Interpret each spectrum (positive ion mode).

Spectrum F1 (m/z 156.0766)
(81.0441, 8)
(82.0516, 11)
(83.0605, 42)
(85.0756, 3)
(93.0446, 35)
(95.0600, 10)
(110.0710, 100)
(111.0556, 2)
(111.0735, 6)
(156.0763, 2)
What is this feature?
Neutral formula C6H9N3O2 ([M+H]+); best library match histidine, SMILES NC(Cc1cnc[nH]1)C(=O)O. Class: Organic acids and derivatives / Carboxylic acids and derivatives. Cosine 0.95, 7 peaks. RT = 0.4 min.
Fragment ions: m/z 81.0441 C4H5N2+ from *Cc1cnc[nH]1; m/z 83.0605 C4H7N2+ from *Cc1cnc[nH]1; m/z 93.0446 C5H5N2+ loss of CH5NO2; m/z 95.0600 C5H7N2+ loss of CH3NO2; m/z 110.0710 C5H8N3+ histidine immonium; m/z 111.0556 C5H7N2O+ loss of CH3NO; m/z 156.0763 precursor

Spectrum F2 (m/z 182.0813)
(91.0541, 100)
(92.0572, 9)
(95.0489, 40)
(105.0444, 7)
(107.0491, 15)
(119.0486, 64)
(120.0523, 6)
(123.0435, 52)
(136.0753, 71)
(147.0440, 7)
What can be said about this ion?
[M+H]+ of Tyrosine (C9H11NO3); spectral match. NC(Cc1ccc(O)cc1)C(=O)O. RT = 0.6 min.
Fragment ions: m/z 91.0541 C7H7+ benzyl/tropylium; m/z 95.0489 C6H7O+ from *c1ccc(O)cc1; m/z 107.0491 C7H7O+ hydroxybenzyl; m/z 119.0486 C8H7O+ loss of CH5NO2; m/z 136.0753 C8H10NO+ tyrosine immonium; m/z 147.0440 C9H7O2+ loss of H2O + NH3

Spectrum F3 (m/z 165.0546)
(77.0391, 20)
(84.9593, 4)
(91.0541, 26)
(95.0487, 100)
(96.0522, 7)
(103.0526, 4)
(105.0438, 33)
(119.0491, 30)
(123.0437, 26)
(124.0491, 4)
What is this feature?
Composition C9H9O3+; not identified further. Estimated probability 1.00. RT = 0.6 min.
Fragment ions: m/z 77.0391 C6H5+ loss of C3H4O3; m/z 91.0541 C7H7+ loss of C2H2O3; m/z 95.0487 C6H7O+ loss of C3H2O2; m/z 119.0491 C8H7O+ loss of CH2O2

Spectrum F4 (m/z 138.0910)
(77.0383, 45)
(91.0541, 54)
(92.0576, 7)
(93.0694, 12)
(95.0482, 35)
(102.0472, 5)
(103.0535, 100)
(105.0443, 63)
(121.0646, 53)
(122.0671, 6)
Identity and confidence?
Composition C8H12NO+; not identified further. Class: Benzene and substituted derivatives. Estimated probability 1.00. RT = 0.7 min.
Fragment ions: m/z 77.0383 C6H5+ loss of C2H7NO; m/z 91.0541 C7H7+ loss of CH5NO; m/z 93.0694 C7H9+ loss of CH3NO; m/z 95.0482 C6H7O+ loss of C2H5N; m/z 103.0535 C8H7+ loss of H2O + NH3; m/z 121.0646 C8H9O+ loss of NH3

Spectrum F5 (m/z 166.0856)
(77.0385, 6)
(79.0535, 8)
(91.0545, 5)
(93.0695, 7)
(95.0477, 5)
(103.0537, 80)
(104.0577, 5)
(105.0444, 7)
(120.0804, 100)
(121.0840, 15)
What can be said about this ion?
[M+H]+ of Phenylalanine (C9H11NO2); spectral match. OC(=O)C(N)Cc1ccccc1. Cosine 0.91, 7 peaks. RT = 0.9 min.
Fragment ions: m/z 79.0535 C6H7+ from *c1ccccc1; m/z 91.0545 C7H7+ benzyl/tropylium; m/z 93.0695 C7H9+ from *Cc1ccccc1; m/z 103.0537 C8H7+ loss of CH5NO2; m/z 120.0804 C8H10N+ phenylalanine immonium

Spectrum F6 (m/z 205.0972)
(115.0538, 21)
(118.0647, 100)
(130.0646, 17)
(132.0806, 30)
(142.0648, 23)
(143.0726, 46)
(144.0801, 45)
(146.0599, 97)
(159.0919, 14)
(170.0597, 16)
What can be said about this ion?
[M+H]+, C11H12N2O2, NC(Cc1c[nH]c2ccccc12)C(=O)O, Tryptophan [level 2] A positional isomer or stereoisomer could give the same spectrum. RT = 1.8 min.
Fragment ions: m/z 115.0538 C9H7+ loss of C2H6N2O2; m/z 118.0647 C8H8N+ from *c1c[nH]c2ccccc12; m/z 130.0646 C9H8N+ indolylmethyl (quinolinium); m/z 132.0806 C9H10N+ from *Cc1c[nH]c2ccccc12; m/z 142.0648 C10H8N+ loss of CH5NO2; m/z 143.0726 C10H9N+•; m/z 144.0801 C10H10N+ loss of CH3NO2; m/z 146.0599 C9H8NO+ loss of C2H5NO; m/z 159.0919 C10H11N2+ tryptophan immonium; m/z 170.0597 C11H8NO+ loss of H2O + NH3

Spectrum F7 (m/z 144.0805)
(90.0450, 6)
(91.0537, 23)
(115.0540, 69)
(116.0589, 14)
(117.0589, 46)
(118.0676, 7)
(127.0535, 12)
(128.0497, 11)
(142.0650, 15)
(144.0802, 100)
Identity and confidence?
Composition C10H10N+; not identified further. Class: Indoles and derivatives. Estimated probability 1.00. RT = 2.3 min.
Fragment ions: m/z 91.0537 C7H7+ loss of C3H3N; m/z 115.0540 C9H7+ loss of CH3N; m/z 127.0535 C10H7+ loss of NH3; m/z 128.0497 C9H6N+ loss of CH4; m/z 144.0802 precursor

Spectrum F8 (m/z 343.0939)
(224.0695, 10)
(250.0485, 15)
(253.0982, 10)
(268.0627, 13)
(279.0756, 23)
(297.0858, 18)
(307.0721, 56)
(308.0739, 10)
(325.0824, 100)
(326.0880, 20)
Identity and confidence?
Ion C17H15N2O6+, likely [M+H]+ of C17H14N2O6; structure open. Estimated probability 0.97. RT = 3.0 min.
Fragment ions: m/z 224.0695 C14H10NO2+ loss of C3H5NO4; m/z 250.0485 C15H8NO3+ loss of C2H7NO3; m/z 279.0756 C16H11N2O3+ loss of CH2O2 + H2O; m/z 297.0858 C16H13N2O4+ loss of CH2O2; m/z 307.0721 C17H11N2O4+ loss of 2 H2O; m/z 325.0824 C17H13N2O5+ loss of H2O

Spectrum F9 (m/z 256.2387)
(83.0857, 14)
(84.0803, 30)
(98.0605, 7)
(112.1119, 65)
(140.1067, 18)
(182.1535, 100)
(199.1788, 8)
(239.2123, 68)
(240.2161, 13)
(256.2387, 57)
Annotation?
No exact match. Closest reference: spermidine-C5:0, CCCCC(=O)NCCCCNCCCN ([M+H]+ 230.2227), shifted by +26.0157 (+C2H2). (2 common, 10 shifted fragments) So [M+H]+ of C14H29N3O. Most simply C2H2 more (two carbons and a double bond), position undetermined. Treat the relationship as a lead only. RT = 4.3 min.
Fragment ions: m/z 83.0857 C6H11+ loss of C8H19N3O; m/z 84.0803 C5H10N+ loss of C9H20N2O; m/z 112.1119 C7H14N+ loss of C7H16N2O; m/z 140.1067 C8H14NO+ loss of C6H16N2; m/z 182.1535 C11H20NO+ loss of C3H10N2; m/z 239.2123 C14H27N2O+ loss of NH3; m/z 256.2387 precursor

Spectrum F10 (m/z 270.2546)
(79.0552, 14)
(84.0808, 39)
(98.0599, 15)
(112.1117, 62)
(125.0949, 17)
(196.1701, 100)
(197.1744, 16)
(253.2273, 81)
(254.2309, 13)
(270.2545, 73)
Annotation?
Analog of FA 14:1 amide of spermidine; mass difference -84.0939, -C6H12. 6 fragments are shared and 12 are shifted. That gives C15H31N3O ([M+H]+). Reads as C6H12 fewer (shorter chain). The scaffold is a hypothesis. RT = 4.3 min.
Fragment ions: m/z 84.0808 C5H10N+ loss of C10H22N2O; m/z 98.0599 C5H8NO+ loss of C10H24N2; m/z 112.1117 C7H14N+ loss of C8H18N2O; m/z 196.1701 C12H22NO+ loss of C3H10N2; m/z 253.2273 C15H29N2O+ loss of NH3; m/z 270.2545 precursor

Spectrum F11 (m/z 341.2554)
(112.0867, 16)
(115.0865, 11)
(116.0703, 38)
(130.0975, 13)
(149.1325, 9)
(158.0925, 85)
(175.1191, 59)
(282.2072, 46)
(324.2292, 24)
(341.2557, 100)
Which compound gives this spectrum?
Composition C17H33N4O3+; not identified further. Class: Carboxylic acids and derivatives. Estimated probability 1.00. RT = 4.8 min.
Fragment ions: m/z 112.0867 C5H10N3+; m/z 115.0865 C5H11N2O+; m/z 116.0703 C5H10NO2+; m/z 130.0975 C5H12N3O+; m/z 149.1325 C11H17+ loss of C6H16N4O3; m/z 158.0925 C6H12N3O2+ loss of C11H21NO; m/z 175.1191 C6H15N4O2+ loss of C11H18O; m/z 282.2072 C16H28NO3+ loss of CH5N3; m/z 341.2557 precursor

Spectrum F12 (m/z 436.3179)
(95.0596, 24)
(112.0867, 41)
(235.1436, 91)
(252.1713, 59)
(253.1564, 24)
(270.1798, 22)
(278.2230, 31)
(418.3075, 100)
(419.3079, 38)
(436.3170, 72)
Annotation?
Tentative composition C24H42N3O4+. Class: Fatty Acyls. Estimated probability 0.87. RT = 4.9 min.
Fragment ions: m/z 95.0596 C5H7N2+; m/z 112.0867 C5H10N3+; m/z 235.1436 C13H19N2O2+; m/z 270.1798 C13H24N3O3+ loss of C11H18O; m/z 278.2230 C16H28N3O+ loss of C8H14O3; m/z 418.3075 C24H40N3O3+ loss of H2O; m/z 436.3170 precursor

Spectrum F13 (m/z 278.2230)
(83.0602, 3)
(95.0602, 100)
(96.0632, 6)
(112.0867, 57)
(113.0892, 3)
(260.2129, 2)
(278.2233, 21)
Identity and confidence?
Composition C16H28N3O+; not identified further. Class: Fatty Acyls. Estimated probability 1.00. RT = 4.9 min.
Fragment ions: m/z 95.0602 C5H7N2+ loss of C11H21NO; m/z 112.0867 C5H10N3+ loss of C11H18O; m/z 278.2233 precursor

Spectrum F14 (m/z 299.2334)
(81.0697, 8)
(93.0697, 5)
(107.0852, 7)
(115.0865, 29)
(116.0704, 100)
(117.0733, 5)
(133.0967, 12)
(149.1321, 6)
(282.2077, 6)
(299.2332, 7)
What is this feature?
Composition C16H31N2O3+; not identified further. Class: Carboxylic acids and derivatives. Estimated probability 1.00. RT = 4.9 min.
Fragment ions: m/z 81.0697 C6H9+; m/z 93.0697 C7H9+; m/z 107.0852 C8H11+ loss of C8H20N2O3; m/z 115.0865 C5H11N2O+ loss of C11H20O2; m/z 116.0704 C5H10NO2+ loss of C11H21NO; m/z 133.0967 C5H13N2O2+ loss of C11H18O; m/z 149.1321 C11H17+ loss of C5H14N2O3; m/z 299.2332 precursor

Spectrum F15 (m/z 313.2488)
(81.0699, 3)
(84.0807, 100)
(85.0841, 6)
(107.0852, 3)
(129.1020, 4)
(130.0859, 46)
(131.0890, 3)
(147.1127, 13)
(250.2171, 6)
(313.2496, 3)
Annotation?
Composition C17H33N2O3+; not identified further. Class: Carboxylic acids and derivatives. Estimated probability 0.97. RT = 5.0 min.
Fragment ions: m/z 84.0807 C5H10N+; m/z 129.1020 C6H13N2O+ loss of C11H20O2; m/z 130.0859 C6H12NO2+ loss of C11H21NO; m/z 147.1127 C6H15N2O2+ loss of C11H18O; m/z 250.2171 C16H28NO+ loss of CH5NO2; m/z 313.2496 precursor

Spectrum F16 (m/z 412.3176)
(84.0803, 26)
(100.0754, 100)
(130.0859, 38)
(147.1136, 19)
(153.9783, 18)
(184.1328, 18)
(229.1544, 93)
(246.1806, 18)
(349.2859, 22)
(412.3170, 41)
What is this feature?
Formula only (level 4): C22H41N3O4, [M+H]+. RT = 5.0 min.
Fragment ions: m/z 84.0803 C5H10N+; m/z 100.0754 C5H10NO+; m/z 130.0859 C6H12NO2+; m/z 184.1328 C10H18NO2+; m/z 229.1544 C11H21N2O3+ loss of C11H21NO; m/z 246.1806 C11H24N3O3+ loss of C11H18O; m/z 349.2859 C21H37N2O2+ loss of CH5NO2; m/z 412.3170 precursor

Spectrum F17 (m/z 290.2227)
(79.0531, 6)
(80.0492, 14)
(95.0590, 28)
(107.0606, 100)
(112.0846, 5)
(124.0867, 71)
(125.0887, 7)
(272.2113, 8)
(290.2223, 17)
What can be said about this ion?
Ion C17H28N3O+, likely [M+H]+ of C17H27N3O; structure open. Estimated probability 0.94. RT = 5.1 min.
Ranked candidates for C17H27N3O [M+H]+: O=C(CCCCC1CCCCC1)N1CCc2nc[nH]c2C1 0.16; something else 0.84
Fragment ions: m/z 79.0531 C6H7+; m/z 80.0492 C5H6N+; m/z 107.0606 C6H7N2+ loss of C11H21NO; m/z 124.0867 C6H10N3+ loss of C11H18O; m/z 272.2113 C17H26N3+ loss of H2O; m/z 290.2223 precursor

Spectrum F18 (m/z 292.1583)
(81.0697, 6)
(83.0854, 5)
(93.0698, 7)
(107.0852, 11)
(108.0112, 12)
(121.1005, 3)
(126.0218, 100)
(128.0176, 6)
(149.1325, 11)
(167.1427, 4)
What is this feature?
Composition C13H26NO4S+; not identified further. Estimated probability 0.99. RT = 5.2 min.
Fragment ions: m/z 81.0697 C6H9+; m/z 83.0854 C6H11+; m/z 93.0698 C7H9+ loss of C6H17NO4S; m/z 107.0852 C8H11+ loss of C5H15NO4S; m/z 108.0112 C2H6NO2S+ loss of C11H20O2; m/z 126.0218 C2H8NO3S+ loss of C11H18O; m/z 149.1325 C11H17+ loss of C2H9NO4S

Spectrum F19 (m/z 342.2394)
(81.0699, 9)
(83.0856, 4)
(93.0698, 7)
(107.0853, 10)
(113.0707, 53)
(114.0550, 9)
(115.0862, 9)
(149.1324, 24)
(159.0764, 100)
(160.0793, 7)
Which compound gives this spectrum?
C17H31N3O4, seen as [M+H]+: FA 11:1 amide of citrulline. Double-bond position and branching are not determined. RT = 5.4 min.
Fragment ions: m/z 81.0699 C6H9+; m/z 83.0856 C6H11+; m/z 93.0698 C7H9+; m/z 107.0853 C8H11+; m/z 113.0707 C5H9N2O+; m/z 114.0550 C5H8NO2+; m/z 115.0862 C5H11N2O+; m/z 149.1324 C11H17+ loss of C6H15N3O4; m/z 159.0764 C6H11N2O3+ loss of C11H21NO

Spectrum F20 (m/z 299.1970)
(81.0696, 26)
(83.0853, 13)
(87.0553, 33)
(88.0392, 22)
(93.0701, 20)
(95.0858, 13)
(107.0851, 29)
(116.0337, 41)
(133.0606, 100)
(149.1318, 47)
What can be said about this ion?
Ion C15H27N2O4+, likely [M+H]+ of C15H26N2O4; structure open. Estimated probability 0.84. RT = 5.4 min.
Fragment ions: m/z 81.0696 C6H9+; m/z 83.0853 C6H11+; m/z 87.0553 C3H7N2O+; m/z 88.0392 C3H6NO2+; m/z 93.0701 C7H9+; m/z 95.0858 C7H11+; m/z 107.0851 C8H11+ loss of C7H16N2O4; m/z 116.0337 C4H6NO3+ loss of C11H21NO; m/z 133.0606 C4H9N2O3+ loss of C11H18O; m/z 149.1318 C11H17+ loss of C4H10N2O4

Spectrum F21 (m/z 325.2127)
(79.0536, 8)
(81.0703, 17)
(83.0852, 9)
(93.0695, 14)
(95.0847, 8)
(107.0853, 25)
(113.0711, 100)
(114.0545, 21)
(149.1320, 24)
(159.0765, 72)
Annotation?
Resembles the [M+H]+ spectrum of FA 11:1 amide of asparagine (m/z 299.1965); the precursor differs by +C2H2. 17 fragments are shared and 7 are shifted. Ion C17H29N2O4+, neutral C17H28N2O4. Likely change: C2H2 more (two carbons and a double bond). The link is tentative. RT = 5.4 min.
Fragment ions: m/z 79.0536 C6H7+; m/z 81.0703 C6H9+; m/z 83.0852 C6H11+; m/z 93.0695 C7H9+; m/z 95.0847 C7H11+; m/z 107.0853 C8H11+; m/z 113.0711 C5H9N2O+; m/z 114.0545 C5H8NO2+; m/z 149.1320 C11H17+ loss of C6H12N2O4; m/z 159.0765 C6H11N2O3+ loss of C11H18O

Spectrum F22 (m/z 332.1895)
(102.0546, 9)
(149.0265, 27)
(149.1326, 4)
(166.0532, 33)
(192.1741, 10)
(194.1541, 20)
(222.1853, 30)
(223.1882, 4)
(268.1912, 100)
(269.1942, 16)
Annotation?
Composition C16H30NO4S+; not identified further. Class: Carboxylic acids and derivatives. Estimated probability 0.99. RT = 5.4 min.
Fragment ions: m/z 102.0546 C4H8NO2+; m/z 149.0265 C5H9O3S+ loss of C11H21NO; m/z 166.0532 C5H12NO3S+ loss of C11H18O; m/z 192.1741 C13H22N+ loss of C3H8O4S; m/z 194.1541 C12H20NO+ loss of C4H10O3S; m/z 222.1853 C14H24NO+ loss of C2H6O3S; m/z 268.1912 C15H26NO3+ loss of CH4OS

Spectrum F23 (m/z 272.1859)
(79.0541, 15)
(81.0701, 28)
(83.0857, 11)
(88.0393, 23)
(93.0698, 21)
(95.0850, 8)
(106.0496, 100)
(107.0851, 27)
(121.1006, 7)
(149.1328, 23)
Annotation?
Ion C14H26NO4+, likely [M+H]+ of C14H25NO4; structure open. Class: Carboxylic acids and derivatives. Estimated probability 0.81. RT = 5.5 min.
Fragment ions: m/z 79.0541 C6H7+ loss of C8H19NO4; m/z 81.0701 C6H9+ loss of C8H17NO4; m/z 83.0857 C6H11+ loss of C8H15NO4; m/z 88.0393 C3H6NO2+ loss of C11H20O2; m/z 93.0698 C7H9+ loss of C7H17NO4; m/z 95.0850 C7H11+ loss of C7H15NO4; m/z 106.0496 C3H8NO3+ loss of C11H18O; m/z 107.0851 C8H11+ loss of C6H15NO4; m/z 121.1006 C9H13+ loss of C5H13NO4; m/z 149.1328 C11H17+ loss of C3H9NO4

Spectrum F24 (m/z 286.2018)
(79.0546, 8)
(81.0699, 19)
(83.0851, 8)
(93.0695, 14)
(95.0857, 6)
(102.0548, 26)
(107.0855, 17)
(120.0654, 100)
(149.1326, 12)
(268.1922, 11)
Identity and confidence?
Composition C15H28NO4+; not identified further. Estimated probability 0.99. RT = 5.6 min.
Fragment ions: m/z 79.0546 C6H7+; m/z 81.0699 C6H9+; m/z 83.0851 C6H11+; m/z 93.0695 C7H9+ loss of C8H19NO4; m/z 95.0857 C7H11+ loss of C8H17NO4; m/z 102.0548 C4H8NO2+ loss of C11H20O2; m/z 107.0855 C8H11+ loss of C7H17NO4; m/z 120.0654 C4H10NO3+ loss of C11H18O; m/z 149.1326 C11H17+ loss of C4H11NO4

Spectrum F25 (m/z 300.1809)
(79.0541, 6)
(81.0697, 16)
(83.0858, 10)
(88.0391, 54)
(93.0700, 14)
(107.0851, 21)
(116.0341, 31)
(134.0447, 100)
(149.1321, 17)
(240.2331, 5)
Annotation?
Composition C15H26NO5+; not identified further. Class: Carboxylic acids and derivatives. Estimated probability 1.00. RT = 5.6 min.
Fragment ions: m/z 79.0541 C6H7+; m/z 81.0697 C6H9+; m/z 83.0858 C6H11+; m/z 88.0391 C3H6NO2+; m/z 93.0700 C7H9+; m/z 107.0851 C8H11+ loss of C7H15NO5; m/z 116.0341 C4H6NO3+ loss of C11H20O2; m/z 134.0447 C4H8NO4+ loss of C11H18O; m/z 149.1321 C11H17+ loss of C4H9NO5

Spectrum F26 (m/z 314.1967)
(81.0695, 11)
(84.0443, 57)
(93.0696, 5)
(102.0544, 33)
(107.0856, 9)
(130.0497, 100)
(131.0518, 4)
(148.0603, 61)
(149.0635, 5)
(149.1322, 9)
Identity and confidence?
Composition C16H28NO5+; not identified further. Estimated probability 0.99. RT = 5.6 min.
Fragment ions: m/z 81.0695 C6H9+; m/z 84.0443 C4H6NO+; m/z 93.0696 C7H9+; m/z 102.0544 C4H8NO2+; m/z 107.0856 C8H11+; m/z 130.0497 C5H8NO3+ loss of C11H20O2; m/z 148.0603 C5H10NO4+ loss of C11H18O; m/z 149.1322 C11H17+ loss of C5H11NO5

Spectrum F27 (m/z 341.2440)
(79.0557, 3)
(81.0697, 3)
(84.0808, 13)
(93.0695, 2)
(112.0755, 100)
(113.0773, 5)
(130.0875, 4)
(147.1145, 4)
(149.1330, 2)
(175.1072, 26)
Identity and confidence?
Ion C18H33N2O4+, likely [M+H]+ of C18H32N2O4; structure open. Class: Carboxylic acids and derivatives. Estimated probability 0.96. RT = 5.7 min.
Fragment ions: m/z 84.0808 C5H10N+; m/z 112.0755 C6H10NO+; m/z 175.1072 C7H15N2O3+ loss of C11H18O

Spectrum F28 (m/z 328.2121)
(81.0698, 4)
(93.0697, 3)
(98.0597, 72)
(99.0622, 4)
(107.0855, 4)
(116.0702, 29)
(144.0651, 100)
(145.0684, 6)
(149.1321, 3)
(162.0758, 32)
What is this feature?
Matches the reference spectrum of FA 11:1 amide of aminoadipate: C17H29NO5, ion [M+H]+. Belongs to N-acyl amide. RT = 5.7 min.
Fragment ions: m/z 81.0698 C6H9+; m/z 93.0697 C7H9+; m/z 98.0597 C5H8NO+; m/z 107.0855 C8H11+; m/z 116.0702 C5H10NO2+; m/z 144.0651 C6H10NO3+ loss of C11H20O2; m/z 149.1321 C11H17+ loss of C6H13NO5; m/z 162.0758 C6H12NO4+ loss of C11H18O

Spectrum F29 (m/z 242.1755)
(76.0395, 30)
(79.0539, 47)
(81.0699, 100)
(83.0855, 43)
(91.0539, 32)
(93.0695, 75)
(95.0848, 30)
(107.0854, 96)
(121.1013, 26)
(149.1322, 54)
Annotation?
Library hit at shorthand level: FA 11:1 amide of glycine | C13H23NO3 | [M+H]+. RT = 5.8 min.
Fragment ions: m/z 76.0395 C2H6NO2+ loss of C11H18O; m/z 79.0539 C6H7+ loss of C7H17NO3; m/z 81.0699 C6H9+ loss of C7H15NO3; m/z 83.0855 C6H11+ loss of C7H13NO3; m/z 91.0539 C7H7+ loss of C6H17NO3; m/z 93.0695 C7H9+ loss of C6H15NO3; m/z 95.0848 C7H11+ loss of C6H13NO3; m/z 107.0854 C8H11+ loss of C5H13NO3; m/z 121.1013 C9H13+ loss of C4H11NO3; m/z 149.1322 C11H17+ loss of C2H7NO3

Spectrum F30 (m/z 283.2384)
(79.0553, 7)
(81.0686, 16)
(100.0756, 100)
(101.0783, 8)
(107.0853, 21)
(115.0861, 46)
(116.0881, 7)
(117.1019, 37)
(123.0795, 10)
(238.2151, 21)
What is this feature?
Level 3: related to FA 11:1 amide of ornithine, with -O (-15.9949 Da). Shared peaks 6, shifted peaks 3. That gives C16H30N2O2 ([M+H]+). Treat the relationship as a lead only. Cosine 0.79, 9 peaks. RT = 5.8 min.
Fragment ions: m/z 100.0756 C5H10NO+ loss of C11H21NO; m/z 107.0853 C8H11+ loss of C8H20N2O2; m/z 115.0861 C5H11N2O+ loss of C11H20O; m/z 117.1019 C5H13N2O+ loss of C11H18O

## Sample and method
MS platform: maXis
Sample: method: LC-MS/MS positive mode, maXis Q-ToF; run type: standard; material: synthetic N-acyl amide mixture from C11:1 fatty acid
Project: Synthetic mixtures of acyl amides
